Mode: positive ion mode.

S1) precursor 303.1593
- 71.0495 = 23 C4H7O+
- 91.0543 = 12 C7H7+
- 189.0921 = 10 C12H13O2+
- 191.0712 = 13 C11H11O3+
- 212.2377 = 14
- 215.1070 = 30 C14H15O2+ loss of C4H8O2
- 217.0864 = 100 C13H13O3+ loss of C5H10O
- 217.1189 = 12
- 218.0900 = 25
- 219.1026 = 11 C13H15O3+ loss of C5H8O
- 233.1175 = 36 C14H17O3+ loss of C4H6O
- 245.1178 = 11 C15H17O3+ loss of C3H6O
- 285.1490 = 17 C18H21O3+ loss of H2O
- 303.1598 = 35 C18H23O4+ precursor
ID: The ion is C18H23O4+. Estimated probability 1.00. Retention 326 s.

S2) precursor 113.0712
- 56.0500 = 9 C3H6N+ loss of C2H3NO
- 58.0656 = 11 C3H8N+ loss of C2HNO
- 59.0609 = 14 C2H7N2+ loss of C3H2O
- 68.0502 = 10 C4H6N+ loss of CH3NO
- 69.0452 = 41 C3H5N2+ loss of C2H4O
- 70.0655 = 62 C4H8N+ loss of HNCO
- 71.0609 = 41 C3H7N2+ loss of C2H2O
- 83.0606 = 14 C4H7N2+ loss of CH2O
- 85.0762 = 21 C4H9N2+ loss of CO
- 95.0607 = 39 C5H7N2+ loss of H2O
- 96.0811 = 52
- 97.0632 = 6
- 97.0766 = 6
- 113.0713 = 100 C5H9N2O+ precursor
ID: The ion is C5H9N2O+. Estimated probability 1.00. Retention 498 s.

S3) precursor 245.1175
- 81.0701 = 3 C6H9+
- 101.0597 = 3 C5H9O2+
- 109.0649 = 8 C7H9O+
- 121.1016 = 4 C9H13+
- 123.0806 = 3
- 167.1073 = 4
- 169.0864 = 11 C9H13O3+ loss of C6H4
- 199.1121 = 7 C14H15O+ loss of CH2O2
- 212.0835 = 3
- 217.0881 = 10
- 217.1225 = 38 C14H17O2+ loss of CO
- 226.1802 = 4
- 227.1065 = 9 C15H15O2+ loss of H2O
- 245.1175 = 100 C15H17O3+ precursor
ID: The ion is C15H17O3+. Estimated probability 1.00. Retention 334 s.

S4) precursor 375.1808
- 97.0652 = 16 C6H9O+
- 99.0441 = 7 C5H7O2+
- 109.0651 = 7 C7H9O+
- 123.0805 = 16
- 177.0910 = 11 C11H13O2+
- 255.1375 = 7
- 273.1129 = 9 C16H17O4+
- 273.1475 = 7
- 283.1333 = 22 C18H19O3+ loss of C3H8O3
- 287.1646 = 52 C18H23O3+ loss of C3H4O3
- 301.1438 = 100 C18H21O4+ loss of C3H6O2
- 302.1465 = 11
- 315.1586 = 23
- 357.1708 = 23 C21H25O5+ loss of H2O
ID: The ion is C21H27O6+. Estimated probability 1.00. Retention 366 s.

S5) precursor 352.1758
- 67.0547 = 33 C5H7+
- 85.0650 = 58 C5H9O+
- 95.0493 = 95 C6H7O+
- 96.0524 = 8
- 97.0649 = 9 C6H9O+
- 127.0757 = 66 C7H11O2+
- 141.0550 = 9 C7H9O3+
- 155.0706 = 100 C8H11O3+
- 156.0739 = 13
- 179.0706 = 65 C10H11O3+
- 180.0737 = 12
- 233.1174 = 11 C14H17O3+
- 247.1334 = 9 C15H19O3+
- 275.1279 = 15 C16H19O4+ loss of C2H7NO2
ID: C18H26NO6+; most likely C18H22O6 as [M+NH4]+. No structure assigned. Estimated probability 0.96. Retention 330 s.

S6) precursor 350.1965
- 97.0652 = 4
- 179.0342 = 7 C9H7O4+
- 203.1073 = 6 C13H15O2+
- 249.1125 = 100 C14H17O4+
- 250.1157 = 8
- 291.1588 = 20 C17H23O4+ loss of C2H5NO
- 333.2545 = 14
ID: C19H28NO5+; most likely C19H24O5 as [M+NH4]+. No structure assigned. Likely class: Coumarins and derivatives. Estimated probability 0.92. Retention 339 s.

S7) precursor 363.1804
- 71.0495 = 22 C4H7O+
- 99.0442 = 14 C5H7O2+
- 107.9671 = 26
- 127.0394 = 69 C6H7O3+
- 191.0705 = 21 C11H11O3+
- 193.0867 = 27 C11H13O3+
- 219.0658 = 25 C12H11O4+
- 233.1176 = 100 C14H17O3+
- 234.1210 = 11
- 251.0920 = 11 C13H15O5+
- 261.1133 = 19 C15H17O4+
- 261.1475 = 15
- 303.1234 = 68 C17H19O5+ loss of C3H8O
- 317.1749 = 15 C19H25O4+ loss of CH2O2
ID: C20H27O6+; most likely C20H26O6 as [M+H]+. No structure assigned. Estimated probability 0.94. Retention 325 s.

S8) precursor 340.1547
- 74.0968 = 16 C4H12N+
- 83.0493 = 7 C5H7O+
- 107.9671 = 12
- 123.0806 = 13
- 137.0588 = 7
- 183.0623 = 7
- 209.0791 = 13
- 224.8055 = 5
- 284.1655 = 19 C18H22NO2+ loss of C2O2
- 296.2939 = 8
- 297.1378 = 25
- 312.1603 = 74 C19H22NO3+ loss of CO
- 325.1294 = 6
- 340.1542 = 100 C20H22NO4+ precursor
ID: The ion is C20H22NO4+. Estimated probability 0.99. Retention 338 s.

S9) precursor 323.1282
- 57.0339 = 6 C3H5O+
- 69.0702 = 5 C5H9+
- 89.0599 = 8
- 97.0650 = 19 C6H9O+
- 99.0441 = 6 C5H7O2+
- 101.0600 = 4 C5H9O2+
- 107.9671 = 8
- 109.1019 = 5 C8H13+
- 111.0806 = 7 C7H11O+
- 253.1219 = 6 C17H17O2+ loss of C3H2O2
- 278.1308 = 13 C19H18O2+•
- 281.1184 = 38 C18H17O3+ loss of C2H2O
- 295.1328 = 34 C19H19O3+ loss of CO
- 323.1276 = 100 C20H19O4+ precursor
ID: The ion is C20H19O4+. Estimated probability 1.00. Retention 374 s.

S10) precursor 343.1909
- 105.0337 = 61 C7H5O+
- 123.0808 = 10
- 151.0754 = 17 C9H11O2+
- 163.0755 = 100 C10H11O2+
- 165.0910 = 18 C10H13O2+
- 179.0700 = 8 C10H11O3+
- 241.1224 = 22 C16H17O2+
- 255.1400 = 8
- 268.1100 = 8
- 273.1477 = 11
- 283.1330 = 17 C18H19O3+ loss of C3H8O
- 301.1420 = 20
- 315.1972 = 11 C20H27O3+ loss of CO
- 343.1917 = 17 C21H27O4+ precursor
ID: The ion is C21H27O4+. Estimated probability 1.00. Retention 333 s.

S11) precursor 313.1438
- 91.0541 = 2 C7H7+
- 107.9671 = 2
- 123.0806 = 2
- 135.0808 = 8 C9H11O+
- 150.1042 = 2
- 164.0832 = 5 C10H12O2+•
- 165.0913 = 2 C10H13O2+
- 181.0836 = 3
- 257.1146 = 2
- 270.1222 = 3
- 285.1487 = 21 C18H21O3+ loss of CO
- 298.1201 = 4 C18H18O4+•
- 299.1639 = 3
- 313.1436 = 100 C19H21O4+ precursor
ID: The ion is C19H21O4+. Estimated probability 0.99. Retention 379 s.

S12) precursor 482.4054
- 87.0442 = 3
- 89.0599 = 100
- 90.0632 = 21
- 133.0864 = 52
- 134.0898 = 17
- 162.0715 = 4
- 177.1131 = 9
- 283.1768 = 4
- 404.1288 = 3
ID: C25H56NO7+; most likely C25H52O7 as [M+NH4]+. No structure assigned. Estimated probability 0.96. Retention 404 s.
Ranked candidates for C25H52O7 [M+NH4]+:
0.38 CCCCCCCCCCCCCOCCOCCOCCOCCOCCOCCO
0.62 other

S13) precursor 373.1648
- 71.0494 = 3
- 215.1071 = 6 C14H15O2+
- 243.1019 = 14 C15H15O3+
- 271.0977 = 12 C16H15O4+
- 275.1276 = 3
- 285.1173 = 5
- 285.1489 = 100 C18H21O3+ loss of C3H4O3
- 286.1516 = 12
ID: Ion formula probably C21H25O6+. Estimated probability 0.81. Retention 382 s.

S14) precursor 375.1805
- 71.0494 = 13 C4H7O+
- 97.0649 = 6 C6H9O+
- 99.0443 = 4 C5H7O2+
- 123.0807 = 4
- 169.0874 = 3
- 273.1125 = 89 C16H17O4+
- 274.1161 = 28
- 315.1594 = 100 C19H23O4+ loss of C2H4O2
- 316.1630 = 33
ID: C21H27O6+; most likely C21H26O6 as [M+H]+. No structure assigned. Estimated probability 0.97. Retention 328 s.

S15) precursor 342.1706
- 105.0338 = 8 C7H5O+
- 163.0757 = 10 C10H11O2+
- 254.1172 = 4 C16H16NO2+ loss of C4H8O2
- 296.1649 = 25 C19H22NO2+ loss of CH2O2
- 297.1678 = 8
- 314.1755 = 100 C19H24NO3+ loss of CO
- 315.1789 = 32
- 342.1704 = 28 C20H24NO4+ precursor
ID: The ion is C20H24NO4+. Estimated probability 1.00. Retention 429 s.

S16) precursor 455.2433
- 97.0652 = 9 C6H9O+
- 121.0611 = 7
- 167.8945 = 7
- 268.1453 = 15
- 279.0467 = 8
- 307.1735 = 10
- 353.1721 = 12
- 367.1899 = 51 C23H27O4+ loss of C4H8O2
- 367.2308 = 16
- 391.2244 = 9
- 395.2238 = 50 C25H31O4+ loss of C2H4O2
- 412.1888 = 100 C24H28O6+•
- 413.1933 = 11
- 437.2322 = 46 C27H33O5+ loss of H2O
ID: The ion is C27H35O6+. Estimated probability 0.94. Retention 332 s.

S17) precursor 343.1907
- 95.0856 = 10 C7H11+
- 105.0701 = 10 C8H9+
- 121.0652 = 22 C8H9O+
- 123.0807 = 4
- 135.0810 = 15 C9H11O+
- 149.0965 = 100 C10H13O+
- 150.0998 = 19
- 163.0757 = 6 C10H11O2+
- 167.1070 = 10 C10H15O2+
- 177.0917 = 7 C11H13O2+
- 183.1020 = 18 C10H15O3+
- 195.1023 = 35 C11H15O3+
- 196.1060 = 9
- 251.1072 = 6
ID: C21H27O4+; most likely C21H26O4 as [M+H]+. No structure assigned. Estimated probability 0.96. Retention 400 s.
Ranked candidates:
0.15 Cinerin ii, CC=CCC1=C(C)C(OC(=O)C2C(C=C(C)C(=O)OC)C2(C)C)CC1=O as [M+H-H2O]+
0.07 Trichoether B, CC=CC=CC=C(C=O)C(OCc1c(O)cccc1CCC)C(C)=O as [M+H]+
0.78 other

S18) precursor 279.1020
- 55.0180 = 5 C3H3O+
- 97.0649 = 33 C6H9O+
- 115.0757 = 34
- 123.0799 = 5
- 125.0602 = 8 C7H9O2+
- 128.9030 = 5
- 147.9572 = 5
- 167.0858 = 36 C13H11+
- 179.0853 = 9 C14H11+
- 195.0813 = 46 C14H11O+ loss of C4H4O2
- 223.0760 = 100 C15H11O2+ loss of C3H4O
- 224.0791 = 9
- 233.0602 = 16 C16H9O2+ loss of C2H6O
- 251.0704 = 24 C16H11O3+ loss of C2H4
ID: The ion is C18H15O3+. Estimated probability 0.99. Retention 345 s.

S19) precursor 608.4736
- 89.0599 = 11
- 133.0863 = 5
- 309.2792 = 100 C20H37O2+
- 310.2827 = 14
ID: C32H66NO9+; most likely C32H62O9 as [M+NH4]+. No structure assigned. Likely class: Fatty Acyls. Estimated probability 1.00. Retention 453 s.
Ranked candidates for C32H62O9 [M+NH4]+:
0.21 CCCCCCCCC=CCCCCCCCC(=O)OCCOCCOCCOCCOCCOCCOCCO (in silico)
0.79 other

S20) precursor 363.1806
- 219.0653 = 7 C12H11O4+
- 233.1172 = 12 C14H17O3+
- 247.0607 = 32 C13H11O5+
- 248.0649 = 7
- 261.1124 = 35 C15H17O4+
- 262.1162 = 9
- 271.0970 = 6
- 273.1126 = 5 C16H17O4+ loss of C4H10O2
- 287.0930 = 4
- 288.1006 = 8
- 289.1076 = 100 C16H17O5+ loss of C4H10O
- 290.1107 = 32
- 331.1548 = 17 C19H23O5+ loss of CH4O
- 332.1578 = 7
ID: C20H27O6+; most likely C20H26O6 as [M+H]+. No structure assigned. Estimated probability 0.95. Retention 349 s.

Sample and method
Sample origin: Homo sapiens
Instrument: Q Exactive
Preparation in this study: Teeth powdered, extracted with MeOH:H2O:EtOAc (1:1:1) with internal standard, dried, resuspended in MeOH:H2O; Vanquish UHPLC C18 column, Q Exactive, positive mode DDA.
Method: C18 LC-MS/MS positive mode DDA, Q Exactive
Material: tooth crown (enamel and dentin)
Treatment: peroxymonosulfate bleaching
Title: phase 3 300 human teeth samples
Tags: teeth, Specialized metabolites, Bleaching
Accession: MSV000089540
